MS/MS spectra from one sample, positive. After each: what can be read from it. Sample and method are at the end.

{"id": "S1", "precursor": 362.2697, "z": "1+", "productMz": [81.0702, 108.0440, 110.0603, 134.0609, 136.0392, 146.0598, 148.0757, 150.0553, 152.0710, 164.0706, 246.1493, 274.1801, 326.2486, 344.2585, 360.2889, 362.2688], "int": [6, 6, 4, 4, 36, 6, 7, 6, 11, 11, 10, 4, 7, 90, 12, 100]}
The ion is C22H36NO3+. Estimated probability 0.99. tR 974 s.
Assigned peaks: 362.2688 C22H36NO3+ (precursor); 344.2585 C22H34NO2+ (H2O lost); 326.2486 C22H32NO+ (2 H2O lost); 274.1801 C17H24NO2+ (C5H12O lost); 246.1493 C15H20NO2+; 164.0706 C9H10NO2+; 152.0710 C8H10NO2+; 150.0553 C8H8NO2+; 148.0757 C9H10NO+; 146.0598 C9H8NO+; 136.0392 C7H6NO2+; 134.0609 C8H8NO+; 110.0603 C6H8NO+; 108.0440 C6H6NO+; 81.0702 C6H9+

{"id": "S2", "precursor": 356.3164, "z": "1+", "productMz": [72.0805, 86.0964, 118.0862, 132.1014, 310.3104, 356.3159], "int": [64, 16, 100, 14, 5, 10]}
2-(hexadecanoylamino)pentanoic acid, CCCCCCCCCCCCCCCC(=O)NC(CCC)C(=O)O or a close isomer (C21H41NO3, [M+H]+). Likely class: Carboxylic acids and derivatives. Estimated probability 0.93. tR 971 s.
Assigned peaks: 356.3159 C21H42NO3+ (precursor); 310.3104 C20H40NO+ (CH2O2 lost); 132.1014 C6H14NO2+; 118.0862 C5H12NO2+; 86.0964 C5H12N+; 72.0805 C4H10N+
Candidates for C21H41NO3 [M+H]+, with the chance of each: 2-(hexadecanoylamino)pentanoic acid, CCCCCCCCCCCCCCCC(=O)NC(CCC)C(=O)O 0.05; N-Palmitoyl valine, CCCCCCCCCCCCCCCC(=O)NC(C(=O)O)C(C)C 0.05; not listed 0.90

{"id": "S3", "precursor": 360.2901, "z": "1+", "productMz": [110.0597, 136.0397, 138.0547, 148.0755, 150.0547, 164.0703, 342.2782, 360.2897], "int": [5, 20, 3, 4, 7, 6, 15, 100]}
The ion is C23H38NO2+. Estimated probability 0.98. tR 982 s.
Assigned peaks: 360.2897 C23H38NO2+ (precursor); 342.2782 C23H36NO+ (H2O lost); 164.0703 C9H10NO2+; 150.0547 C8H8NO2+; 148.0755 C9H10NO+; 138.0547 C7H8NO2+; 136.0397 C7H6NO2+; 110.0597 C6H8NO+

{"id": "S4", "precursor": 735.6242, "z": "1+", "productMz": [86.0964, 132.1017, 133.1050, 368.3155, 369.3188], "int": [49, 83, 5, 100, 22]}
The ion is C44H83N2O6+. Likely class: Carboxylic acids and derivatives. Estimated probability 0.90. tR 940 s.
Assigned peaks: 368.3155 C22H42NO3+; 132.1017 C6H14NO2+; 86.0964 C5H12N+

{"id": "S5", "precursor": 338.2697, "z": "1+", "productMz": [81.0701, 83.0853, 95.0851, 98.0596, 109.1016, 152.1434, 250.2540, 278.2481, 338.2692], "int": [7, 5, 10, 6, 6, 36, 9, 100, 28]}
The ion is C20H36NO3+. Estimated probability 0.99. tR 964 s.
Assigned peaks: 338.2692 C20H36NO3+ (precursor); 278.2481 C18H32NO+ (C2H4O2 lost); 250.2540 C17H32N+ (C3H4O3 lost); 152.1434 C10H18N+; 109.1016 C8H13+; 98.0596 C5H8NO+; 95.0851 C7H11+; 83.0853 C6H11+; 81.0701 C6H9+

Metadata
Sample origin: Pseudoalteromonas
MS platform: impact II
Extract: Wet
Strain: Of7-H1
Medium: agar
Project: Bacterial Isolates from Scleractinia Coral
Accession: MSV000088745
